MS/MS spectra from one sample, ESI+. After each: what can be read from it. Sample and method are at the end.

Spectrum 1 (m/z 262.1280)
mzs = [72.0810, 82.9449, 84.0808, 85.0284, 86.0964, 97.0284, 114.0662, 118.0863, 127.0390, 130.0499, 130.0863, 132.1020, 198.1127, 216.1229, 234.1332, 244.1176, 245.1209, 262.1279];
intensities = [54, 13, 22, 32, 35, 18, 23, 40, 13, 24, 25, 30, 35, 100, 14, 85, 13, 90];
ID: Ion formula probably C11H20NO6+. Likely class: Carboxylic acids and derivatives. Confidence 0.76. Retention 0.3 min.
Peak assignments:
- 72.0810: C4H10N+
- 84.0808: C5H10N+
- 85.0284: C4H5O2+
- 86.0964: C5H12N+
- 97.0284: C5H5O2+
- 118.0863: C5H12NO2+
- 127.0390: C6H7O3+
- 130.0499: C5H8NO3+
- 130.0863: C6H12NO2+
- 132.1020: C6H14NO2+
- 198.1127: C10H16NO3+ (CH2O2 + H2O lost)
- 216.1229: C10H18NO4+ (CH2O2 lost)
- 234.1332: C10H20NO5+ (CO lost)
- 244.1176: C11H18NO5+ (H2O lost)
- 262.1279: C11H20NO6+ (precursor)
Ranked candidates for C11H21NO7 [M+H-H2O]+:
- 0.17 N-(1-Deoxy-1-fructosyl)valine, CC(C)C(NCC1(O)OC(CO)C(O)C1O)C(=O)O
- 0.06 CC(C)C(NCC(=O)C(O)C(O)C(O)CO)C(=O)O
- 0.77 not listed

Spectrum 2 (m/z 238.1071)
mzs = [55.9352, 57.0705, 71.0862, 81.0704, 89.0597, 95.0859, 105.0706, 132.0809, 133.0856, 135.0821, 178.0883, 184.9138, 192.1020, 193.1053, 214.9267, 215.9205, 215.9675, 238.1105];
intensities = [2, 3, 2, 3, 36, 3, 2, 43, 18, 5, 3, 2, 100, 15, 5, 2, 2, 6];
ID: Likely formula C12H15NO4 ([M+H]+, ion C12H16NO4+). Likely class: Carboxylic acids and derivatives. Confidence 0.98. Retention 0.8 min.
Peak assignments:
- 89.0597: C4H9O2+
- 132.0809: C9H10N+
- 192.1020: C11H14NO2+ (CH2O2 lost)
Ranked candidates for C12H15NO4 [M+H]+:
- 0.30 2-[(2-methoxyacetyl)amino]-3-phenylpropanoic acid, COCC(=O)NC(Cc1ccccc1)C(=O)O
- 0.03 2-(2-carboxyethylamino)-3-phenylpropanoic acid, O=C(O)CCNC(Cc1ccccc1)C(=O)O (in silico)
- 0.67 not listed

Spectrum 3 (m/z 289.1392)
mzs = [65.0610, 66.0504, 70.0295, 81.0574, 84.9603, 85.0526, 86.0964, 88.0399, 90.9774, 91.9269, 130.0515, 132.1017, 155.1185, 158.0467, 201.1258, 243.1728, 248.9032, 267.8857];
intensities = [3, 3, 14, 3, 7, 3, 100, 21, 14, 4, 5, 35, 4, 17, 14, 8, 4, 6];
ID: Likely formula C12H20N2O6 ([M+H]+, ion C12H21N2O6+). Likely class: Carboxylic acids and derivatives. Confidence 0.97. Retention 1.7 min.
Peak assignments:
- 70.0295: C3H4NO+
- 86.0964: C5H12N+
- 88.0399: C3H6NO2+
- 132.1017: C6H14NO2+
- 155.1185: C8H15N2O+
- 158.0467: C9H6N2O+•

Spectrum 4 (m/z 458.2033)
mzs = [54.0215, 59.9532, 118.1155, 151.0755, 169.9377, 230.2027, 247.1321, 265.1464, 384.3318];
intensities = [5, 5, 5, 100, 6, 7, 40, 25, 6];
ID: Ion formula C21H32NO10+; adduct and structure open. Likely class: Organooxygen compounds. Confidence 1.00. Retention 2.8 min.
Peak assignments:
- 151.0755: C9H11O2+
- 247.1321: C15H19O3+
- 265.1464: C18H19NO+•

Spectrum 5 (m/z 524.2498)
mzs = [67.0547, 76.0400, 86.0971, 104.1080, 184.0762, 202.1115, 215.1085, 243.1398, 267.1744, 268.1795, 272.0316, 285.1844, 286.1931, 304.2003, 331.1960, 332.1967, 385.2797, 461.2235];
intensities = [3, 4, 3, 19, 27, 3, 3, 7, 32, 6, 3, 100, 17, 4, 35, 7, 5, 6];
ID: Ion formula C26H38NO10+; adduct and structure open. Confidence 0.98. Retention 4.2 min.
Peak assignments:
- 184.0762: C12H10NO+
- 267.1744: C19H23O+
- 285.1844: C19H25O2+
- 286.1931: C19H26O2+•

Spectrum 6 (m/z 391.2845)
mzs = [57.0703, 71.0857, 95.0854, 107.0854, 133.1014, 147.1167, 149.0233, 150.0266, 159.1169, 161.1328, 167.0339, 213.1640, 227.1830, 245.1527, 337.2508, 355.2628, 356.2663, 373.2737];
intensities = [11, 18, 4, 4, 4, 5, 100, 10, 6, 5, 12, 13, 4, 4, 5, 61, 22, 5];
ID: Ion formula C24H39O4+; adduct and structure open. Likely class: Steroids and steroid derivatives. Confidence 1.00. Retention 4.3 min.
Peak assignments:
- 57.0703: C4H9+
- 71.0857: C5H11+
- 133.1014: C10H13+
- 147.1167: C11H15+
- 149.0233: C8H5O3+
- 159.1169: C12H15+
- 161.1328: C12H17+
- 167.0339: C8H7O4+
- 213.1640: C16H21+
- 245.1527: C16H21O2+
- 337.2508: C24H33O+ (3 H2O lost)
- 355.2628: C24H35O2+ (2 H2O lost)
- 373.2737: C24H37O3+ (H2O lost)

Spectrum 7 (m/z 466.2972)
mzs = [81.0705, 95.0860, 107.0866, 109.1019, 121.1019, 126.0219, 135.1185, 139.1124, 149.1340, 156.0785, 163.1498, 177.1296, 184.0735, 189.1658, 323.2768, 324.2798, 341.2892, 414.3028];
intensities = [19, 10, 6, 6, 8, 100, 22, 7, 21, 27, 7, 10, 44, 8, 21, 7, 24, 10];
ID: Precursor ion composition C26H44NO4S+; no structure assigned. Retention 4.4 min.
Peak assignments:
- 81.0705: C6H9+
- 95.0860: C7H11+
- 109.1019: C8H13+
- 121.1019: C9H13+
- 126.0219: C2H8NO3S+
- 139.1124: C9H15O+
- 177.1296: C9H21OS+
- 184.0735: C9H12O4+•
- 189.1658: C11H25S+
- 323.2768: C21H39S+
- 341.2892: C21H41OS+

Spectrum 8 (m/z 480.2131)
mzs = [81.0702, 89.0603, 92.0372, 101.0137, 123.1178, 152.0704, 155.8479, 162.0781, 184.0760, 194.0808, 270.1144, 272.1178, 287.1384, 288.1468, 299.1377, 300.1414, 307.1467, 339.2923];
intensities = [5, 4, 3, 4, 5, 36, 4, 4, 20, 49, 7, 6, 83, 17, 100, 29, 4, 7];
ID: Likely formula C26H29N3O6 ([M+H]+, ion C26H30N3O6+). Likely class: Tetrapyrroles and derivatives. Confidence 0.92. Retention 4.5 min.
Peak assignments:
- 81.0702: C6H9+
- 123.1178: C9H15+
- 152.0704: C8H10NO2+
- 184.0760: C12H10NO+
- 194.0808: C10H12NO3+
- 272.1178: C18H14N3+
- 287.1384: C16H19N2O3+
- 288.1468: C16H20N2O3+•
- 299.1377: C17H19N2O3+
Ranked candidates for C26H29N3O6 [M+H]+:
- 0.22 C=CC1=C(C)C(=Cc2[nH]c(Cc3[nH]c(C=O)c(C)c3CCC(=O)O)c(CCC(=O)O)c2C)NC1=O
- 0.18 C=CC1=C(C)C(=O)NC1=Cc1[nH]c(Cc2[nH]c(C=O)c(C)c2CCC(=O)O)c(CCC(=O)O)c1C
- 0.60 not listed

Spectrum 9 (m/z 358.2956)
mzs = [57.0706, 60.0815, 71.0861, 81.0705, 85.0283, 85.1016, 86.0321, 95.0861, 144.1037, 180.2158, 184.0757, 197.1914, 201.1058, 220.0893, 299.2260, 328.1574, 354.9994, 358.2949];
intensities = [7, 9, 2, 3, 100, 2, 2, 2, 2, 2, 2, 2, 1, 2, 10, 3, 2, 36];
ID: Ion formula C20H40NO4+; adduct and structure open. Likely class: Fatty Acyls. Confidence 1.00. Retention 4.6 min.
Peak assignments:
- 57.0706: C4H9+
- 60.0815: C3H10N+
- 85.0283: C4H5O2+
- 358.2949: C20H40NO4+ (precursor)

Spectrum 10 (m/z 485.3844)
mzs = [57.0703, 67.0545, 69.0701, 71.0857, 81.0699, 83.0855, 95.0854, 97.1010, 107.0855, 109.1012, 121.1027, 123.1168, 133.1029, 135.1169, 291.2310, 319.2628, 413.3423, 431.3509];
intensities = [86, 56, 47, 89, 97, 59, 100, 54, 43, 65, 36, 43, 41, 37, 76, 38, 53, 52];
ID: Likely formula C28H52O6 ([M+H]+, ion C28H53O6+). Confidence 0.91. Retention 5.5 min.
Peak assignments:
- 57.0703: C4H9+
- 67.0545: C5H7+
- 69.0701: C5H9+
- 71.0857: C5H11+
- 81.0699: C6H9+
- 83.0855: C6H11+
- 95.0854: C7H11+
- 97.1010: C7H13+
- 107.0855: C8H11+
- 109.1012: C8H13+
- 123.1168: C9H15+
- 135.1169: C10H15+
- 413.3423: C28H45O2+ (H8O4 lost)
- 431.3509: C28H47O3+ (3 H2O lost)

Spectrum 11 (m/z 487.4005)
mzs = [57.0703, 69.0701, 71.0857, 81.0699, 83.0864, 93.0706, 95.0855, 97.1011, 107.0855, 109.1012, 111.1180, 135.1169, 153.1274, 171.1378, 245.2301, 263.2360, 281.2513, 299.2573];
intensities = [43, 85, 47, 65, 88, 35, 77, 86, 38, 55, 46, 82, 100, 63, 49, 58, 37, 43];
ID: Likely formula C28H54O6 ([M+H]+, ion C28H55O6+). Likely class: Fatty Acyls. Confidence 0.95. Retention 5.6 min.
Peak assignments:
- 57.0703: C4H9+
- 69.0701: C5H9+
- 71.0857: C5H11+
- 81.0699: C6H9+
- 83.0864: C6H11+
- 93.0706: C7H9+
- 95.0855: C7H11+
- 97.1011: C7H13+
- 107.0855: C8H11+
- 109.1012: C8H13+
- 135.1169: C10H15+
- 153.1274: C10H17O+
- 171.1378: C10H19O2+
- 263.2360: C18H31O+
- 299.2573: C18H35O3+
Ranked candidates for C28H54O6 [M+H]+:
- 0.14 CCCCCCCCC(O)C(CCCCCCCC(=O)O)OC(=O)CC(C)CCCC(C)(C)O
- 0.08 CCCCCCCCC(OC(=O)CC(C)CCCC(C)(C)O)C(O)CCCCCCCC(=O)O
- 0.78 not listed

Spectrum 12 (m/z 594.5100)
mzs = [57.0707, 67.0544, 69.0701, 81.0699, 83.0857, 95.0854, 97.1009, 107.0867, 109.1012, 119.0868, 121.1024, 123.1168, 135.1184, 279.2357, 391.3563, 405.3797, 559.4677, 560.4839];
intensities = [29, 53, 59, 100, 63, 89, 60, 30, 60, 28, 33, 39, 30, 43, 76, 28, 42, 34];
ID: Ion formula C36H68NO5+; adduct and structure open. Confidence 0.93. Retention 6.0 min.
Peak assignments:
- 57.0707: C4H9+
- 67.0544: C5H7+
- 69.0701: C5H9+
- 81.0699: C6H9+
- 83.0857: C6H11+
- 95.0854: C7H11+
- 97.1009: C7H13+
- 109.1012: C8H13+
- 123.1168: C9H15+
- 391.3563: C26H47O2+

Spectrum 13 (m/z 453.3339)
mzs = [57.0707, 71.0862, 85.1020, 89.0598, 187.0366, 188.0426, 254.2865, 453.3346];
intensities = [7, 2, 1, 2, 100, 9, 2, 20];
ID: Ion formula C28H46NaO3+; adduct and structure open. Another ion of the same compound would help confirm this. Confidence 0.93. Retention 6.3 min.
Peak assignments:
- 57.0707: C4H9+
- 187.0366: C9H8NaO3+
- 453.3346: C28H46NaO3+ (precursor)

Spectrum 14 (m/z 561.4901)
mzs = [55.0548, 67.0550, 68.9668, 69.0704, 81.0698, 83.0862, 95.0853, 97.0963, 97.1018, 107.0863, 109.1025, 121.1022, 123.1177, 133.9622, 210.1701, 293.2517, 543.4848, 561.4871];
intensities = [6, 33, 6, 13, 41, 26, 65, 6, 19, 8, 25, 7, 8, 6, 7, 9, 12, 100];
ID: Ion formula C36H65O4+; adduct and structure open. Confidence 0.99. Retention 6.3 min.
Peak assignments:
- 55.0548: C4H7+
- 67.0550: C5H7+
- 69.0704: C5H9+
- 81.0698: C6H9+
- 83.0862: C6H11+
- 95.0853: C7H11+
- 97.1018: C7H13+
- 107.0863: C8H11+
- 123.1177: C9H15+
- 561.4871: C36H65O4+ (precursor)

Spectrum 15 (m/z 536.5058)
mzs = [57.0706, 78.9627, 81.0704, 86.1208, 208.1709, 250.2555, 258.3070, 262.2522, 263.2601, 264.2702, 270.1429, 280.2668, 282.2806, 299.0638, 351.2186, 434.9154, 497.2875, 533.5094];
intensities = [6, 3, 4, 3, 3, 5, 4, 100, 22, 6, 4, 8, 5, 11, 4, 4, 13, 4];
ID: Likely formula C34H65NO3 ([M+H]+, ion C34H66NO3+). Likely class: Sphingolipids. Confidence 0.94. Retention 6.6 min.
Peak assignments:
- 57.0706: C4H9+
- 262.2522: C18H32N+
- 264.2702: C18H34N+
- 282.2806: C18H36NO+

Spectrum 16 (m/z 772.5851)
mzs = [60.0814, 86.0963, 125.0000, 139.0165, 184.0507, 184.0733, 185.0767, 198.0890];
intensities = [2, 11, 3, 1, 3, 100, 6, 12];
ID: Ion formula C43H83NO8P+; adduct and structure open. Likely class: Glycerophospholipids. Confidence 1.00. Retention 6.6 min.
Peak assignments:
- 86.0963: C5H12N+
- 184.0733: C5H15NO4P+
- 198.0890: C6H17NO4P+

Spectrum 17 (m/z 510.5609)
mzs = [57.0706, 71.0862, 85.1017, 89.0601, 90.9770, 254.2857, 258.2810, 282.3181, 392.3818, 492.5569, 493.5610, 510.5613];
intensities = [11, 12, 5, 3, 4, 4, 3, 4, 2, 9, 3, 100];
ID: Likely formula C34H71NO ([M+H]+, ion C34H72NO+). Confidence 0.93. Retention 7.0 min.
Peak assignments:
- 57.0706: C4H9+
- 71.0862: C5H11+
- 85.1017: C6H13+
- 254.2857: C17H36N+
- 510.5613: C34H72NO+ (precursor)
Ranked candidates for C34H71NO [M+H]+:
- 0.14 CCCCCCCCCCCCCCCCCC[NH+]([O-])CCCCCCCCCCCCCCCC (in silico)
- 0.04 N-ethyl-N-hexadecylhexadecan-1-amine oxide, CCCCCCCCCCCCCCCC[N+]([O-])(CC)CCCCCCCCCCCCCCCC
- 0.82 not listed

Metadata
Species: Homo sapiens
Acquired on: Q Exactive
Preparation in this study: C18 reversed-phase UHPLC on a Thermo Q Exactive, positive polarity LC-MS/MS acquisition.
Method: C18 RP-UHPLC, positive mode, Q Exactive
Material: blood plasma
Title: ONR HumanStudy
Tags: Sleep
Repository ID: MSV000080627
